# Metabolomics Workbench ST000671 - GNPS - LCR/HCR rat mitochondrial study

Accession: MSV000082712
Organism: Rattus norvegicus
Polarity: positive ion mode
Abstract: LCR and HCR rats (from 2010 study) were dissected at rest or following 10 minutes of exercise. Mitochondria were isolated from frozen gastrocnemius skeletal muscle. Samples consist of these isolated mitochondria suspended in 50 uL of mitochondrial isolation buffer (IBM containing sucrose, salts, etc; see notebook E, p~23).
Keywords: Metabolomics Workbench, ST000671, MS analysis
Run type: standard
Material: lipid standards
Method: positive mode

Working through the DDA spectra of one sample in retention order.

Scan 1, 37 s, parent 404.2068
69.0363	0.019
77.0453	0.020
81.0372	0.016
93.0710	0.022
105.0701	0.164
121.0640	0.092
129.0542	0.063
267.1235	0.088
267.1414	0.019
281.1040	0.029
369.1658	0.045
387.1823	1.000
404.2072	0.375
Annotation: C22H30NO6+; most likely C22H26O6 as [M+NH4]+. No structure assigned. Estimated probability 0.98.
Ranked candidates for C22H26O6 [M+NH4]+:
Cc1ccc(C2OC3COC(c4ccc(C)cc4)OC3C(C(O)CO)O2)cc1, p=0.47
Cc1cccc(C2OC3COC(c4cccc(C)c4)OC3C(C(O)CO)O2)c1, p=0.06
Cc1ccccc1C1OC2COC(c3ccccc3C)OC2C(C(O)CO)O1, p=0.05
Cc1ccc(C2OCC(C3OC(c4ccc(C)cc4)OC3C(O)CO)O2)cc1, p=0.04
something else, p=0.38
Assigned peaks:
m/z 404.2072 precursor
m/z 387.1823 C22H27O6+ loss of NH3
m/z 267.1235 C14H19O5+
m/z 129.0542 C6H9O3+
m/z 121.0640 C8H9O+
m/z 105.0701 C8H9+

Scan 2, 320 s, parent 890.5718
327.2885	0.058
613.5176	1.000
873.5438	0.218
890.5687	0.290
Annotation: C46H85NO13P+; most likely C46H81O13P as [M+NH4]+. No structure assigned. Class: Glycerophospholipids. Estimated probability 0.99.
Assigned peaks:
m/z 890.5687 precursor
m/z 873.5438 C46H82O13P+ loss of NH3
m/z 613.5176 C40H69O4+
m/z 327.2885 C20H39O3+

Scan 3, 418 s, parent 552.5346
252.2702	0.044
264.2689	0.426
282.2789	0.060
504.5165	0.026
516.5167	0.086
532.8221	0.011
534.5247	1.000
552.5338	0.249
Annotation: Fragments are those of a ceramide. Mass fits Cer 18:1;O2/17:0, C35H69NO3, as [M+H]+. Double-bond positions are not determined.
Assigned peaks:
m/z 552.5338 precursor
m/z 534.5247 C35H68NO2+ loss of H2O
m/z 516.5167 C35H66NO+ loss of 2 H2O
m/z 282.2789 C18H36NO+
m/z 264.2689 C18H34N+
m/z 252.2702 C17H34N+
